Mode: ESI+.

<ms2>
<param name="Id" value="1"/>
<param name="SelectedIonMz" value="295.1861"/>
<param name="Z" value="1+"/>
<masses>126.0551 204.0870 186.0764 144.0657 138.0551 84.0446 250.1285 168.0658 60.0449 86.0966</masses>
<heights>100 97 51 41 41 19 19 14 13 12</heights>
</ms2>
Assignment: C12H27N2O6+; most likely C12H23NO6 as [M+NH4]+. No structure assigned. Observed at 26 s.
Possible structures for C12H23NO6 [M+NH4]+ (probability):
- CCC(C)OC1OC(CO)C(O)C(O)C1NC(C)=O, p=0.09
- CCCCOC1OC(CO)C(O)C(O)C1NC(C)=O, p=0.09
- tert-Butyl 2-acetamido-2-deoxy-b-glucopyranoside, CC(=O)NC1C(OC(C)(C)C)OC(CO)C(O)C1O, p=0.09
- something else, p=0.73
Assigned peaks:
- 250.1285 C10H20NO6+ (loss of C2H7N)
- 144.0657 C6H10NO3+
- 138.0551 C7H8NO2+
- 126.0551 C6H8NO2+
- 86.0966 C5H12N+
- 84.0446 C4H6NO+
- 60.0449 C2H6NO+

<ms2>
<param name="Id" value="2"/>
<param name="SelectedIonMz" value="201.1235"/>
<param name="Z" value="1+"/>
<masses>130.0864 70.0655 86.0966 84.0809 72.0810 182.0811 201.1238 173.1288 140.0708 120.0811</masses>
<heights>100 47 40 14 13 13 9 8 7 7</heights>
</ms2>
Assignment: Ion formula C9H17N2O3+; adduct and structure open. Observed at 27 s.
Assigned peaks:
- 201.1238 precursor
- 173.1288 C8H17N2O2+ (loss of CO)
- 140.0708 C7H10NO2+ (loss of C2H7NO)
- 130.0864 C6H12NO2+ (loss of C3H5NO)
- 120.0811 C8H10N+ (loss of CH7NO3)
- 86.0966 C5H12N+
- 84.0809 C5H10N+
- 72.0810 C4H10N+
- 70.0655 C4H8N+

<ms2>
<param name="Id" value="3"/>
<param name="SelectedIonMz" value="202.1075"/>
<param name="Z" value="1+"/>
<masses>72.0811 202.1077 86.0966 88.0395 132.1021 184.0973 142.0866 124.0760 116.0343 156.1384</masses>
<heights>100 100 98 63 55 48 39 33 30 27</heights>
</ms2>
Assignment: Ion formula C9H16NO4+; adduct and structure open. Observed at 32 s.
Assigned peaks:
- 202.1077 precursor
- 184.0973 C9H14NO3+ (loss of H2O)
- 142.0866 C7H12NO2+ (loss of C2H4O2)
- 132.1021 C6H14NO2+ (loss of C3H2O2)
- 124.0760 C7H10NO+ (loss of C2H6O3)
- 116.0343 C4H6NO3+ (loss of C5H10O)
- 88.0395 C3H6NO2+
- 86.0966 C5H12N+
- 72.0811 C4H10N+

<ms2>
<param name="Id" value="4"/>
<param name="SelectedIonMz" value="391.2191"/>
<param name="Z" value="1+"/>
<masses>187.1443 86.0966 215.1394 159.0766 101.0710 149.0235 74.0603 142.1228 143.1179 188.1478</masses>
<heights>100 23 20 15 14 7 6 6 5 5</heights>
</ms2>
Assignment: C16H31N4O7+; most likely C16H30N4O7 as [M+H]+. No structure assigned. Observed at 33 s.
Assigned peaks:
- 215.1394 C10H19N2O3+
- 187.1443 C9H19N2O2+
- 159.0766 C6H11N2O3+
- 149.0235 C8H5O3+
- 143.1179 C7H15N2O+
- 142.1228 C8H16NO+
- 101.0710 C4H9N2O+
- 86.0966 C5H12N+
- 74.0603 C3H8NO+

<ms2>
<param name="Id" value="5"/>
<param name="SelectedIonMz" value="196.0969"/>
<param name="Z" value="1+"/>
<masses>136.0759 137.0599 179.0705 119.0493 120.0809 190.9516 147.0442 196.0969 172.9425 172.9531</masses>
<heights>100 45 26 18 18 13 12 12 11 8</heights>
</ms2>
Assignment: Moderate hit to Tyrosine methyl ester, COC(=O)C(N)Cc1ccc(O)cc1; C10H13NO3 as [M+H]+. The formula is firmer than the structure. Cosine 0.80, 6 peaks. Observed at 33 s.
Assigned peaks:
- 196.0969 precursor
- 179.0705 C10H11O3+ (loss of NH3)
- 147.0442 C9H7O2+ (loss of CH7NO)
- 137.0599 C8H9O2+ (loss of C2H5NO)
- 136.0759 C8H10NO+ (loss of C2H4O2)
- 119.0493 C8H7O+ (loss of C2H7NO2)

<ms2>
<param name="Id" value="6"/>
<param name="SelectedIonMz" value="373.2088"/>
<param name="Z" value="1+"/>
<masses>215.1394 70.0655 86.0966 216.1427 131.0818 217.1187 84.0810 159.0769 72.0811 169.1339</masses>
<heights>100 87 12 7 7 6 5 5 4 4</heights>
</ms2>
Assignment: C16H29N4O6+; most likely C16H28N4O6 as [M+H]+. No structure assigned. Observed at 34 s.
Possible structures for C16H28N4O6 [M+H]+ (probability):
- CC(NC(=O)C(N)CO)C(=O)N1CCCC1C(=O)NC(C(=O)O)C(C)C (in silico), p=0.06
- CC(N)C(=O)NC(CO)C(=O)N1CCCC1C(=O)NC(C(=O)O)C(C)C (in silico), p=0.06
- something else, p=0.88
Assigned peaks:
- 217.1187 C9H17N2O4+
- 215.1394 C10H19N2O3+
- 159.0769 C6H11N2O3+
- 131.0818 C5H11N2O2+
- 86.0966 C5H12N+
- 84.0810 C5H10N+
- 72.0811 C4H10N+
- 70.0655 C4H8N+

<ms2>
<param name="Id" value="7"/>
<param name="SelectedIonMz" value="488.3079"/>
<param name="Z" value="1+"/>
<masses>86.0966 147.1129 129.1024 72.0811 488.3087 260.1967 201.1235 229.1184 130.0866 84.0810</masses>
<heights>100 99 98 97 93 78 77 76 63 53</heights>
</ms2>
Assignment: C22H42N5O7+; most likely C22H41N5O7 as [M+H]+. No structure assigned. Class: Polypeptides. Observed at 35 s.
Possible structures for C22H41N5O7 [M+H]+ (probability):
- CC(C)CC(NC(=O)C(N)CCC(=O)O)C(=O)NC(C(=O)NC(CCCCN)C(=O)O)C(C)C (in silico), p=0.05
- CCC(C)C(NC(=O)C(N)CCC(=O)O)C(=O)NC(C(=O)NC(CCCCN)C(=O)O)C(C)C (in silico), p=0.03
- CC(C)CC(N)C(=O)NC(CCC(=O)O)C(=O)NC(C(=O)NC(CCCCN)C(=O)O)C(C)C (in silico), p=0.03
- something else, p=0.89
Assigned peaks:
- 488.3087 precursor
- 260.1967 C12H26N3O3+
- 229.1184 C10H17N2O4+
- 201.1235 C9H17N2O3+
- 147.1129 C6H15N2O2+
- 130.0866 C6H12NO2+
- 129.1024 C6H13N2O+
- 86.0966 C5H12N+
- 84.0810 C5H10N+
- 72.0811 C4H10N+

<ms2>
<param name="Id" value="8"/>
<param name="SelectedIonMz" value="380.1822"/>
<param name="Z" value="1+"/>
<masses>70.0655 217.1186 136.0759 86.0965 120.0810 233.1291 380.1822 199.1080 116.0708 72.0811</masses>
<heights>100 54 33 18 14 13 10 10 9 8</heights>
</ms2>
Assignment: C18H26N3O6+; most likely C18H25N3O6 as [M+H]+. No structure assigned. Observed at 38 s.
Possible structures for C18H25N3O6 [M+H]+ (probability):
- Tyr-Pro-Thr, CC(O)C(NC(=O)C1CCCN1C(=O)C(N)Cc1ccc(O)cc1)C(=O)O, p=0.49
- Thr-Pro-Tyr, CC(O)C(N)C(=O)N1CCCC1C(=O)NC(Cc1ccc(O)cc1)C(=O)O, p=0.04
- something else, p=0.47
Assigned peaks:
- 380.1822 precursor
- 233.1291 C13H17N2O2+
- 217.1186 C9H17N2O4+
- 199.1080 C9H15N2O3+
- 136.0759 C8H10NO+
- 120.0810 C8H10N+
- 116.0708 C5H10NO2+
- 86.0965 C5H12N+
- 72.0811 C4H10N+
- 70.0655 C4H8N+

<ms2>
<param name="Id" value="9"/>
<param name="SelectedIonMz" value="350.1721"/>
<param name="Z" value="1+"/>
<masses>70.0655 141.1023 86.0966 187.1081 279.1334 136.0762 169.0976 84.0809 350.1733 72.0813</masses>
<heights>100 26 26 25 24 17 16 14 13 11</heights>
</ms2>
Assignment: C17H24N3O5+; most likely C17H23N3O5 as [M+H]+. No structure assigned. Observed at 38 s.
Possible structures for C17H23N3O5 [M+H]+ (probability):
- Ala-Pro-Tyr, CC(N)C(=O)N1CCCC1C(=O)NC(Cc1ccc(O)cc1)C(=O)O, p=0.11
- something else, p=0.89
Assigned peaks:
- 350.1733 precursor
- 279.1334 C14H19N2O4+ (loss of C3H5NO)
- 187.1081 C8H15N2O3+
- 169.0976 C8H13N2O2+
- 141.1023 C7H13N2O+
- 136.0762 C8H10NO+
- 86.0966 C5H12N+
- 84.0809 C5H10N+
- 72.0813 C4H10N+
- 70.0655 C4H8N+

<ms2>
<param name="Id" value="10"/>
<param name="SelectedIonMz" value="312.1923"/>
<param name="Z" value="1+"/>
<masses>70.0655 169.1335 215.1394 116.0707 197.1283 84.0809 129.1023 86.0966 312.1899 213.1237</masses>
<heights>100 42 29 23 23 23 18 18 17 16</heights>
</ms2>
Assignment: C15H26N3O4+; most likely C15H25N3O4 as [M+H]+. No structure assigned. Observed at 39 s.
Possible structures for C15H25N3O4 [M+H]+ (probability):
- Pro-Val-Pro, CC(C)C(NC(=O)C1CCCN1)C(=O)N1CCCC1C(=O)O, p=0.30
- Val-pro-pro, CC(C)C(N)C(=O)N1CCCC1C(=O)N1CCCC1C(=O)O, p=0.12
- something else, p=0.58
Assigned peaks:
- 312.1899 precursor
- 215.1394 C10H19N2O3+ (loss of C5H7NO)
- 213.1237 C10H17N2O3+ (loss of C5H9NO)
- 197.1283 C10H17N2O2+
- 169.1335 C9H17N2O+
- 129.1023 C6H13N2O+
- 116.0707 C5H10NO2+
- 86.0966 C5H12N+
- 84.0809 C5H10N+
- 70.0655 C4H8N+

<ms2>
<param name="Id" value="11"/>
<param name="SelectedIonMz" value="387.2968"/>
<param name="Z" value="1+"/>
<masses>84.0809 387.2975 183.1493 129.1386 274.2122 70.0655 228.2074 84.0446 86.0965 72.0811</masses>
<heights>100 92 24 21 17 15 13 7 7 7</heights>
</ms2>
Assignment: C19H39N4O4+; most likely C19H38N4O4 as [M+H]+. No structure assigned. Class: Carboxylic acids and derivatives. Observed at 42 s.
Assigned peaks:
- 387.2975 precursor
- 274.2122 C13H28N3O3+
- 228.2074 C12H26N3O+
- 183.1493 C10H19N2O+
- 129.1386 C7H17N2+
- 86.0965 C5H12N+
- 84.0809 C5H10N+
- 84.0446 C4H6NO+
- 72.0811 C4H10N+
- 70.0655 C4H8N+

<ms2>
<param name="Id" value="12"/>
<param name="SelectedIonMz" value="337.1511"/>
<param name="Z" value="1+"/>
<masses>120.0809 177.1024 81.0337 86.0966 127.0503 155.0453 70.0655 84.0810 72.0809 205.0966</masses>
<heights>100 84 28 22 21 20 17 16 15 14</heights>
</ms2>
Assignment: C15H21N4O5+; most likely C15H20N4O5 as [M+H]+. No structure assigned. Observed at 42 s.
Possible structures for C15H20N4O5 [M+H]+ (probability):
- NCC(=O)NC(Cc1ccccc1)C(=O)NCC(=O)NCC(=O)O, p=0.51
- something else, p=0.49
Assigned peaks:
- 205.0966 C11H13N2O2+
- 177.1024 C10H13N2O+
- 155.0453 C6H7N2O3+
- 127.0503 C5H7N2O2+
- 120.0809 C8H10N+
- 86.0966 C5H12N+
- 84.0810 C5H10N+
- 81.0337 C5H5O+
- 72.0809 C4H10N+
- 70.0655 C4H8N+

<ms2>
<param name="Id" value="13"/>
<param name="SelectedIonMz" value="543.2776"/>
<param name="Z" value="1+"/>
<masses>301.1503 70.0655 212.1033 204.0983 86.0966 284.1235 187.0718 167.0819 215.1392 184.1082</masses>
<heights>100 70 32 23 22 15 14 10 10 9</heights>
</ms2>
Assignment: C23H39N6O9+; most likely C23H38N6O9 as [M+H]+. No structure assigned. Observed at 43 s.
Assigned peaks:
- 284.1235 C12H18N3O5+
- 215.1392 C10H19N2O3+
- 212.1033 C9H14N3O3+
- 204.0983 C7H14N3O4+
- 184.1082 C8H14N3O2+
- 167.0819 C8H11N2O2+
- 86.0966 C5H12N+
- 70.0655 C4H8N+

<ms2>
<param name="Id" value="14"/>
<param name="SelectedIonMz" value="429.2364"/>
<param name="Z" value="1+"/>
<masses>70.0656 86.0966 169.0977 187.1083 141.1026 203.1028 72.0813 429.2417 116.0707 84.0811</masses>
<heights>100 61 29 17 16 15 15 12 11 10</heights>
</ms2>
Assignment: C19H33N4O7+; most likely C19H32N4O7 as [M+H]+. No structure assigned. Observed at 44 s.
Possible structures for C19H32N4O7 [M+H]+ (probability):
- CC(C)CC(NC(=O)C(C)NC(=O)C1CCCN1)C(=O)NC(CCC(=O)O)C(=O)O (in silico), p=0.13
- CCC(C)C(NC(=O)C(C)NC(=O)C1CCCN1)C(=O)NC(CCC(=O)O)C(=O)O (in silico), p=0.05
- something else, p=0.82
Assigned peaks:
- 203.1028 C8H15N2O4+
- 187.1083 C8H15N2O3+
- 169.0977 C8H13N2O2+
- 141.1026 C7H13N2O+
- 116.0707 C5H10NO2+
- 86.0966 C5H12N+
- 84.0811 C5H10N+
- 72.0813 C4H10N+
- 70.0656 C4H8N+

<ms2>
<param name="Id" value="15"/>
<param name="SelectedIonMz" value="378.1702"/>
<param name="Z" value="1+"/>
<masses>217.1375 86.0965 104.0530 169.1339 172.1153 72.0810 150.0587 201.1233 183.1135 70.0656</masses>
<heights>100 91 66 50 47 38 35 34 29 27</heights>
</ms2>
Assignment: C15H28N3O6S+; most likely C15H27N3O6S as [M+H]+. No structure assigned. Observed at 50 s.
Possible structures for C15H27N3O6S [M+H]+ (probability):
- Met-Leu-Asp, CSCCC(N)C(=O)NC(CC(C)C)C(=O)NC(CC(=O)O)C(=O)O, p=0.12
- Met-Ile-Asp, CCC(C)C(NC(=O)C(N)CCSC)C(=O)NC(CC(=O)O)C(=O)O, p=0.06
- something else, p=0.82
Assigned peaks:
- 217.1375 C10H21N2OS+
- 201.1233 C9H17N2O3+
- 183.1135 C9H15N2O2+
- 172.1153 C9H18NS+
- 169.1339 C9H17N2O+
- 150.0587 C5H12NO2S+
- 104.0530 C4H10NS+
- 86.0965 C5H12N+
- 72.0810 C4H10N+
- 70.0656 C4H8N+

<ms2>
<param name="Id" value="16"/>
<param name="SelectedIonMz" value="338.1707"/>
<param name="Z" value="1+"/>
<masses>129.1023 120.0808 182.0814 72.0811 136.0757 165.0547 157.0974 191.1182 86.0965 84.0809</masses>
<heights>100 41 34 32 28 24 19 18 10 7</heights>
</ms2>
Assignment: C16H24N3O5+; most likely C16H23N3O5 as [M+H]+. No structure assigned. Observed at 51 s.
Possible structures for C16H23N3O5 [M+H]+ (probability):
- Gly-Val-Tyr, CC(C)C(NC(=O)CN)C(=O)NC(Cc1ccc(O)cc1)C(=O)O, p=0.19
- Val-Gly-Tyr, CC(C)C(N)C(=O)NCC(=O)NC(Cc1ccc(O)cc1)C(=O)O, p=0.04
- something else, p=0.77
Assigned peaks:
- 191.1182 C11H15N2O+
- 182.0814 C9H12NO3+
- 165.0547 C9H9O3+
- 157.0974 C7H13N2O2+
- 136.0757 C8H10NO+
- 129.1023 C6H13N2O+
- 120.0808 C8H10N+
- 86.0965 C5H12N+
- 84.0809 C5H10N+
- 72.0811 C4H10N+

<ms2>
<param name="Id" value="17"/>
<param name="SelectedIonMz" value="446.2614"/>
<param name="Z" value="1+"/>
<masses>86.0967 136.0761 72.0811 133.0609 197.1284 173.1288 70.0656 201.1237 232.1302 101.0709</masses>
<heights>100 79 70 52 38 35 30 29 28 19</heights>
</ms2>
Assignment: C19H36N5O7+; most likely C19H35N5O7 as [M+H]+. No structure assigned. Observed at 54 s.
Possible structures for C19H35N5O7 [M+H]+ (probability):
- CC(C)CC(N)C(=O)NC(C(=O)NC(C(=O)NC(CC(N)=O)C(=O)O)C(C)C)C(C)O (in silico), p=0.08
- CCC(C)C(N)C(=O)NC(C(=O)NC(C(=O)NC(CC(N)=O)C(=O)O)C(C)C)C(C)O (in silico), p=0.03
- something else, p=0.89
Assigned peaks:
- 232.1302 C9H18N3O4+
- 201.1237 C9H17N2O3+
- 197.1284 C10H17N2O2+
- 173.1288 C8H17N2O2+
- 136.0761 C8H10NO+
- 133.0609 C4H9N2O3+
- 101.0709 C4H9N2O+
- 86.0967 C5H12N+
- 72.0811 C4H10N+
- 70.0656 C4H8N+

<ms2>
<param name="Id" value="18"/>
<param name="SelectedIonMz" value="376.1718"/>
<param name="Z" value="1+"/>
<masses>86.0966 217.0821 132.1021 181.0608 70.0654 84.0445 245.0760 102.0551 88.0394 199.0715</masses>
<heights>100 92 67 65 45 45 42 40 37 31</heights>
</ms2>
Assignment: C15H26N3O8+; most likely C15H25N3O8 as [M+H]+. No structure assigned. Observed at 54 s.
Possible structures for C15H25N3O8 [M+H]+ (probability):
- Asp-Glu-Leu, CC(C)CC(NC(=O)C(CCC(=O)O)NC(=O)C(N)CC(=O)O)C(=O)O, p=0.10
- Asp-Glu-Ile, CCC(C)C(NC(=O)C(CCC(=O)O)NC(=O)C(N)CC(=O)O)C(=O)O, p=0.07
- Glu-Asp-Ile, CCC(C)C(NC(=O)C(CC(=O)O)NC(=O)C(N)CCC(=O)O)C(=O)O, p=0.04
- something else, p=0.79
Assigned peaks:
- 245.0760 C9H13N2O6+
- 217.0821 C8H13N2O5+
- 199.0715 C8H11N2O4+
- 181.0608 C8H9N2O3+
- 132.1021 C6H14NO2+
- 102.0551 C4H8NO2+
- 88.0394 C3H6NO2+
- 86.0966 C5H12N+
- 84.0445 C4H6NO+
- 70.0654 C4H8N+

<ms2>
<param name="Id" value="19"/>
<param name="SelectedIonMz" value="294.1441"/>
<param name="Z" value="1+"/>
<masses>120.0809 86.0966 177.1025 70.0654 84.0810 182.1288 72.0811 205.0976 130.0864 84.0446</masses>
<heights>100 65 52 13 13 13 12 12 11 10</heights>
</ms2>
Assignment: C14H20N3O4+; most likely C14H19N3O4 as [M+H]+. No structure assigned. Observed at 55 s.
Assigned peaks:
- 205.0976 C11H13N2O2+ (loss of C3H7NO2)
- 182.1288 C9H16N3O+
- 177.1025 C10H13N2O+
- 130.0864 C6H12NO2+
- 120.0809 C8H10N+
- 86.0966 C5H12N+
- 84.0810 C5H10N+
- 84.0446 C4H6NO+
- 72.0811 C4H10N+
- 70.0654 C4H8N+

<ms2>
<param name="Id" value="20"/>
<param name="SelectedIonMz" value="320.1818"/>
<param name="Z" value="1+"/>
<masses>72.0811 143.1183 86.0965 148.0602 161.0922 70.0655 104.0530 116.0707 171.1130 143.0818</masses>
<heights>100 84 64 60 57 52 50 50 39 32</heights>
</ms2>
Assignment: C13H26N3O6+; most likely C13H25N3O6 as [M+H]+. No structure assigned. Observed at 55 s.
Possible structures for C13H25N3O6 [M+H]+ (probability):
- Thr-Ser-Ile, CCC(C)C(NC(=O)C(CO)NC(=O)C(N)C(C)O)C(=O)O, p=0.07
- Thr-Ser-Leu, CC(C)CC(NC(=O)C(CO)NC(=O)C(N)C(C)O)C(=O)O, p=0.06
- something else, p=0.87
Assigned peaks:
- 171.1130 C8H15N2O2+
- 161.0922 C6H13N2O3+
- 148.0602 C5H10NO4+
- 143.1183 C7H15N2O+
- 143.0818 C6H11N2O2+
- 116.0707 C5H10NO2+
- 86.0965 C5H12N+
- 72.0811 C4H10N+
- 70.0655 C4H8N+

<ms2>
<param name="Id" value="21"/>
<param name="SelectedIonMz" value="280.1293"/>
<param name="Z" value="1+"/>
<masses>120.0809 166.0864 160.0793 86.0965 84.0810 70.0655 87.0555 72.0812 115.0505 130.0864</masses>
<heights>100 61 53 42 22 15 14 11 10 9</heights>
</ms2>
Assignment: C13H18N3O4+; most likely C13H17N3O4 as [M+H]+. No structure assigned. Observed at 56 s.
Possible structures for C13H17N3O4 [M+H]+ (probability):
- Gly-Gly-Phe, NCC(=O)NCC(=O)NC(Cc1ccccc1)C(=O)O, p=0.24
- something else, p=0.76
Assigned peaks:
- 166.0864 C9H12NO2+
- 130.0864 C6H12NO2+
- 120.0809 C8H10N+
- 115.0505 C4H7N2O2+
- 87.0555 C3H7N2O+
- 86.0965 C5H12N+
- 84.0810 C5H10N+
- 72.0812 C4H10N+
- 70.0655 C4H8N+

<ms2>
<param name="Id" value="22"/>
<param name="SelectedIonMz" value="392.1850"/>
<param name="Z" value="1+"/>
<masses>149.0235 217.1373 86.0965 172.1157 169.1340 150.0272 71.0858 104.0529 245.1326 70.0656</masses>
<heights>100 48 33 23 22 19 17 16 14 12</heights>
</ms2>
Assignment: C16H30N3O6S+; most likely C16H29N3O6S as [M+H]+. No structure assigned. Observed at 60 s.
Assigned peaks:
- 245.1326 C11H21N2O2S+
- 217.1373 C10H21N2OS+
- 172.1157 C9H18NS+
- 169.1340 C9H17N2O+
- 149.0235 C8H5O3+
- 104.0529 C4H10NS+
- 86.0965 C5H12N+
- 71.0858 C5H11+
- 70.0656 C4H8N+

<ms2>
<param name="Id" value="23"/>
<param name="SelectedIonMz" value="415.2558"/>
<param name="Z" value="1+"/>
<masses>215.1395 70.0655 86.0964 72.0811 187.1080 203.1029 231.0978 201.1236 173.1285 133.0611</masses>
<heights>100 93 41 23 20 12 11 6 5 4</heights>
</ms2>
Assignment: C19H35N4O6+; most likely C19H34N4O6 as [M+H]+. No structure assigned. Observed at 68 s.
Possible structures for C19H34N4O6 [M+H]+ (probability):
- CCC(C)C(NC(=O)C(N)CO)C(=O)N1CCCC1C(=O)NC(C(=O)O)C(C)C (in silico), p=0.08
- CC(C)CC(NC(=O)C(N)CO)C(=O)N1CCCC1C(=O)NC(C(=O)O)C(C)C (in silico), p=0.04
- something else, p=0.88
Assigned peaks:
- 231.0978 C9H15N2O5+
- 215.1395 C10H19N2O3+
- 203.1029 C8H15N2O4+
- 201.1236 C9H17N2O3+
- 187.1080 C8H15N2O3+
- 173.1285 C8H17N2O2+
- 86.0964 C5H12N+
- 72.0811 C4H10N+
- 70.0655 C4H8N+

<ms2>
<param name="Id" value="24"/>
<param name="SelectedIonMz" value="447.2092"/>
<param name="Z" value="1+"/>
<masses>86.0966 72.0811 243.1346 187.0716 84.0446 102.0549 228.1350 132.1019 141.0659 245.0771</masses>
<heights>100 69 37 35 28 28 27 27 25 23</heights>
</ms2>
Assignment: C18H31N4O9+; most likely C18H30N4O9 as [M+H]+. No structure assigned. Observed at 74 s.
Assigned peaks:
- 245.0771 C9H13N2O6+
- 243.1346 C11H19N2O4+
- 228.1350 C10H18N3O3+
- 187.0716 C7H11N2O4+
- 141.0659 C6H9N2O2+
- 132.1019 C6H14NO2+
- 102.0549 C4H8NO2+
- 86.0966 C5H12N+
- 84.0446 C4H6NO+
- 72.0811 C4H10N+

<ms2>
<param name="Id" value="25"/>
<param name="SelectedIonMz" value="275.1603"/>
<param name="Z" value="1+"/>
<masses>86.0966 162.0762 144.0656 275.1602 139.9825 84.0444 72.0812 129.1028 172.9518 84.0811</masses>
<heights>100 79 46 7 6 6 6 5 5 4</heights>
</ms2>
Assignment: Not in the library, but it fragments like Leu-Glu (CC(C)CC(N)C(=O)NC(CCC(=O)O)C(=O)O) offset by +14.0157 = +CH2. Ion C12H23N2O5+, neutral C12H22N2O5. Probably one more CH2 (methylated form or homolog); the site is not known. Treat the relationship as a lead only. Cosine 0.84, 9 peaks. Observed at 77 s.
Assigned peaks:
- 275.1602 precursor
- 162.0762 C6H12NO4+
- 144.0656 C6H10NO3+
- 129.1028 C6H13N2O+
- 86.0966 C5H12N+
- 84.0811 C5H10N+
- 84.0444 C4H6NO+
- 72.0812 C4H10N+

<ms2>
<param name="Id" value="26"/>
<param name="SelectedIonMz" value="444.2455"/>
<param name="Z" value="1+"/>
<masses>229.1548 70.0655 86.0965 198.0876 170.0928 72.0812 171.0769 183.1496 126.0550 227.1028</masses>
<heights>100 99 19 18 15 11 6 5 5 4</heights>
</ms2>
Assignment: C19H34N5O7+; most likely C19H33N5O7 as [M+H]+. No structure assigned. Class: Polypeptides. Observed at 80 s.
Assigned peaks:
- 229.1548 C11H21N2O3+
- 227.1028 C10H15N2O4+
- 198.0876 C8H12N3O3+
- 183.1496 C10H19N2O+
- 171.0769 C7H11N2O3+
- 170.0928 C7H12N3O2+
- 126.0550 C6H8NO2+
- 86.0965 C5H12N+
- 72.0812 C4H10N+
- 70.0655 C4H8N+

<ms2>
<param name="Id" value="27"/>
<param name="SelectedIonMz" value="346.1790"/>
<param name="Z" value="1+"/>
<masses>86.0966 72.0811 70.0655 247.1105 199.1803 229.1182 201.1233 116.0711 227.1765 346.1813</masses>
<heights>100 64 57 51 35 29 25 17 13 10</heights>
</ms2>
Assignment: C15H28N3O4S+; most likely C15H27N3O4S as [M+H]+. No structure assigned. Observed at 80 s.
Possible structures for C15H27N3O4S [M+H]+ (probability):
- Pro-Val-Met, CSCCC(NC(=O)C(NC(=O)C1CCCN1)C(C)C)C(=O)O, p=0.08
- Pro-Met-Val, CSCCC(NC(=O)C1CCCN1)C(=O)NC(C(=O)O)C(C)C, p=0.03
- something else, p=0.89
Assigned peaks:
- 346.1813 precursor
- 247.1105 C10H19N2O3S+ (loss of C5H9NO)
- 229.1182 C10H17N2O4+
- 227.1765 C12H23N2O2+
- 201.1233 C9H17N2O3+
- 199.1803 C11H23N2O+
- 116.0711 C5H10NO2+
- 86.0966 C5H12N+
- 72.0811 C4H10N+
- 70.0655 C4H8N+

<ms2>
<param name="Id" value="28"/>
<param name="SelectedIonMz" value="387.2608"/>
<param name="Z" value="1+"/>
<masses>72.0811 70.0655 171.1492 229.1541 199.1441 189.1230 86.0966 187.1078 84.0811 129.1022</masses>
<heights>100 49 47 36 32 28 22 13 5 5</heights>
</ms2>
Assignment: C18H35N4O5+; most likely C18H34N4O5 as [M+H]+. No structure assigned. Observed at 82 s.
Possible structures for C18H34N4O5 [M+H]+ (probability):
- CC(NC(=O)C(NC(=O)C(NC(=O)C(N)C(C)C)C(C)C)C(C)C)C(=O)O (in silico), p=0.14
- something else, p=0.86
Assigned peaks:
- 229.1541 C11H21N2O3+
- 199.1441 C10H19N2O2+
- 189.1230 C8H17N2O3+
- 187.1078 C8H15N2O3+
- 171.1492 C9H19N2O+
- 129.1022 C6H13N2O+
- 86.0966 C5H12N+
- 84.0811 C5H10N+
- 72.0811 C4H10N+
- 70.0655 C4H8N+

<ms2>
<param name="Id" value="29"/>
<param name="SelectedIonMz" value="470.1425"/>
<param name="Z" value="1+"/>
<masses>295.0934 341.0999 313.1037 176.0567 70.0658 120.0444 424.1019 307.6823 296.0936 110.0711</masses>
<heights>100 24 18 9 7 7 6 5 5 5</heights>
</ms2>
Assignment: C20H20N7O7+; most likely C20H19N7O7 as [M+H]+. No structure assigned. Class: Carboxylic acids and derivatives. Observed at 87 s.
Possible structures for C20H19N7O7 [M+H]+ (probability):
- N=c1nc(O)c2nc(CN(C=O)c3ccc(C(=O)NC(CCC(=O)O)C(=O)O)cc3)cnc2[nH]1, p=0.45
- something else, p=0.55
Assigned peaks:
- 341.0999 C15H13N6O4+
- 176.0567 C7H6N5O+
- 120.0444 C7H6NO+
- 110.0711 C5H8N3+
- 70.0658 C4H8N+

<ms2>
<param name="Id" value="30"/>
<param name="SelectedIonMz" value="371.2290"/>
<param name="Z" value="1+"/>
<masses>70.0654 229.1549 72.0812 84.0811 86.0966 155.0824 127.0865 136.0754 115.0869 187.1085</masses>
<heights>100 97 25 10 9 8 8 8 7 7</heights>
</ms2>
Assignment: C17H31N4O5+; most likely C17H30N4O5 as [M+H]+. No structure assigned. Observed at 98 s.
Possible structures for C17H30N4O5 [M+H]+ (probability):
- CCC(C)C(NC(=O)C1CCCN1C(=O)C(C)NC(=O)C(C)N)C(=O)O, p=0.13
- CC(C)CC(NC(=O)C1CCCN1C(=O)C(C)NC(=O)C(C)N)C(=O)O, p=0.04
- something else, p=0.83
Assigned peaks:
- 229.1549 C11H21N2O3+
- 187.1085 C8H15N2O3+
- 155.0824 C7H11N2O2+
- 136.0754 C8H10NO+
- 127.0865 C6H11N2O+
- 115.0869 C5H11N2O+
- 86.0966 C5H12N+
- 84.0811 C5H10N+
- 72.0812 C4H10N+
- 70.0654 C4H8N+

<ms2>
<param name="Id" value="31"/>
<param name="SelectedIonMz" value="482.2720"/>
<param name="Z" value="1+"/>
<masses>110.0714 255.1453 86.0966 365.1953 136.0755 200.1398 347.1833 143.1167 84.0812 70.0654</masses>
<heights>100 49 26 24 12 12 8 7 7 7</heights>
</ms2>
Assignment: C21H36N7O6+; most likely C21H35N7O6 as [M+H]+. No structure assigned. Class: Polypeptides. Observed at 101 s.
Possible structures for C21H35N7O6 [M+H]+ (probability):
- CCC(C)C(NC(=O)C(N)CC(N)=O)C(=O)NC(Cc1cnc[nH]1)C(=O)NC(C(=O)O)C(C)C (in silico), p=0.07
- CC(C)CC(NC(=O)C(N)CC(N)=O)C(=O)NC(Cc1cnc[nH]1)C(=O)NC(C(=O)O)C(C)C (in silico), p=0.06
- something else, p=0.87
Assigned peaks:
- 347.1833 C16H23N6O3+
- 255.1453 C11H19N4O3+
- 200.1398 C9H18N3O2+
- 136.0755 C8H10NO+
- 110.0714 C5H8N3+
- 86.0966 C5H12N+
- 84.0812 C5H10N+
- 70.0654 C4H8N+

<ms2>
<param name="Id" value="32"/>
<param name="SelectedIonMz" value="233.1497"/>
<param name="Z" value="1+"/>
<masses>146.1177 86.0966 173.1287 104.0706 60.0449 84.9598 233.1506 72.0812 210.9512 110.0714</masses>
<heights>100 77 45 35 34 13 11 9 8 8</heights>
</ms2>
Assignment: Level 3: related to the [M+H]+ ion of Ser-Ile, CCC(C)C(NC(=O)C(N)CO)C(=O)O, with +CH2 (+14.0157 Da). That gives C10H20N2O4 ([M+H]+). The scaffold is a hypothesis. Observed at 102 s.
Assigned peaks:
- 233.1506 precursor
- 173.1287 C8H17N2O2+ (loss of C2H4O2)
- 146.1177 C7H16NO2+ (loss of C3H5NO2)
- 86.0966 C5H12N+
- 72.0812 C4H10N+
- 60.0449 C2H6NO+

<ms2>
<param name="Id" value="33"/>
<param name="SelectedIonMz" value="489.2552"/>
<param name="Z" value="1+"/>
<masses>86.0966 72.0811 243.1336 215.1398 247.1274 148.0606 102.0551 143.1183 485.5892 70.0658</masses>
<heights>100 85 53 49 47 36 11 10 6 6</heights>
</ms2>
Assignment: C21H37N4O9+; most likely C21H36N4O9 as [M+H]+. No structure assigned. Class: Polypeptides. Observed at 105 s.
Possible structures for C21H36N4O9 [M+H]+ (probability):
- CC(C)CC(NC(=O)C(N)CCC(=O)O)C(=O)NC(C(=O)NC(CCC(=O)O)C(=O)O)C(C)C (in silico), p=0.06
- CCC(C)C(NC(=O)C(N)CCC(=O)O)C(=O)NC(C(=O)NC(CCC(=O)O)C(=O)O)C(C)C (in silico), p=0.04
- something else, p=0.90
Assigned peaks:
- 243.1336 C11H19N2O4+
- 215.1398 C10H19N2O3+
- 148.0606 C5H10NO4+
- 143.1183 C7H15N2O+
- 102.0551 C4H8NO2+
- 86.0966 C5H12N+
- 72.0811 C4H10N+
- 70.0658 C4H8N+

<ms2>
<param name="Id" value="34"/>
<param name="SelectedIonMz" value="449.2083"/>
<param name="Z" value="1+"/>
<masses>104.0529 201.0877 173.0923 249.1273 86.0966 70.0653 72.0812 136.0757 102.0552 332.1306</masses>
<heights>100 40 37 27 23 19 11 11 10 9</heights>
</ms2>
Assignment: C18H33N4O7S+; most likely C18H32N4O7S as [M+H]+. No structure assigned. Observed at 106 s.
Assigned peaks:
- 249.1273 C10H21N2O3S+
- 201.0877 C8H13N2O4+
- 173.0923 C7H13N2O3+
- 136.0757 C8H10NO+
- 104.0529 C4H10NS+
- 102.0552 C4H8NO2+
- 86.0966 C5H12N+
- 72.0812 C4H10N+
- 70.0653 C4H8N+

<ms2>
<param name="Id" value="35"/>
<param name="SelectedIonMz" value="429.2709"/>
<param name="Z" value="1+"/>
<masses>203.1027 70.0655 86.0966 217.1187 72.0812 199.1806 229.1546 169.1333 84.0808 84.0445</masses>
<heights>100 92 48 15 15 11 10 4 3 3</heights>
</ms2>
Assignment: C20H37N4O6+; most likely C20H36N4O6 as [M+H]+. No structure assigned. Class: Polypeptides. Observed at 114 s.
Assigned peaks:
- 229.1546 C11H21N2O3+
- 217.1187 C9H17N2O4+
- 203.1027 C8H15N2O4+
- 199.1806 C11H23N2O+
- 86.0966 C5H12N+
- 72.0812 C4H10N+
- 70.0655 C4H8N+

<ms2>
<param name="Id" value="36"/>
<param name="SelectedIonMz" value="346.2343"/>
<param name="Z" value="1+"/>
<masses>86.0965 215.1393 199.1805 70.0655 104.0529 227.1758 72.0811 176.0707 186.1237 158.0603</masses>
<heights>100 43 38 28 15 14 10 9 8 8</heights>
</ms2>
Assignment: C16H32N3O5+; most likely C16H31N3O5 as [M+H]+. No structure assigned. Observed at 114 s.
Assigned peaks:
- 227.1758 C12H23N2O2+
- 215.1393 C10H19N2O3+
- 199.1805 C11H23N2O+
- 186.1237 C8H16N3O2+
- 176.0707 C10H10NO2+
- 158.0603 C10H8NO+
- 86.0965 C5H12N+
- 72.0811 C4H10N+
- 70.0655 C4H8N+

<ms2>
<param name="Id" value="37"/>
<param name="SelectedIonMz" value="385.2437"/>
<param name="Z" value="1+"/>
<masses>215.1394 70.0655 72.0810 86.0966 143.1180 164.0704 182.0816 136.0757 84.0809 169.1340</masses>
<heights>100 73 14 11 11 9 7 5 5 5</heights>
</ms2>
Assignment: C18H33N4O5+; most likely C18H32N4O5 as [M+H]+. No structure assigned. Observed at 117 s.
Possible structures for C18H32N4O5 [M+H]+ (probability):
- CCC(C)C(NC(=O)CN)C(=O)N1CCCC1C(=O)NC(C(=O)O)C(C)C (in silico), p=0.13
- CC(C)CC(NC(=O)CN)C(=O)N1CCCC1C(=O)NC(C(=O)O)C(C)C (in silico), p=0.05
- something else, p=0.82
Assigned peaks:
- 215.1394 C10H19N2O3+
- 182.0816 C9H12NO3+
- 169.1340 C9H17N2O+
- 164.0704 C9H10NO2+
- 143.1180 C7H15N2O+
- 136.0757 C8H10NO+
- 86.0966 C5H12N+
- 84.0809 C5H10N+
- 72.0810 C4H10N+
- 70.0655 C4H8N+

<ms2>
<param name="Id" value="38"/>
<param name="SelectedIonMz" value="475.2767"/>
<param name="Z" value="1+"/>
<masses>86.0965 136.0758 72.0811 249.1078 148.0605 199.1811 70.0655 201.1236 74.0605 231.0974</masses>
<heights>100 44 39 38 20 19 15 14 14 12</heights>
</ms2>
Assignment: C21H39N4O8+; most likely C21H38N4O8 as [M+H]+. No structure assigned. Observed at 117 s.
Possible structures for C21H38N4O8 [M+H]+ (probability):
- CCC(C)C(N)C(=O)NC(CC(C)C)C(=O)NC(C(=O)NC(CCC(=O)O)C(=O)O)C(C)O, p=0.14
- CCC(C)C(N)C(=O)NC(C(=O)NC(C(=O)NC(CCC(=O)O)C(=O)O)C(C)O)C(C)CC (in silico), p=0.08
- CCC(C)C(NC(=O)C(N)CC(C)C)C(=O)NC(C(=O)NC(CCC(=O)O)C(=O)O)C(C)O (in silico), p=0.03
- something else, p=0.75
Assigned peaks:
- 249.1078 C9H17N2O6+
- 231.0974 C9H15N2O5+
- 201.1236 C9H17N2O3+
- 199.1811 C11H23N2O+
- 148.0605 C5H10NO4+
- 136.0758 C8H10NO+
- 86.0965 C5H12N+
- 74.0605 C3H8NO+
- 72.0811 C4H10N+
- 70.0655 C4H8N+
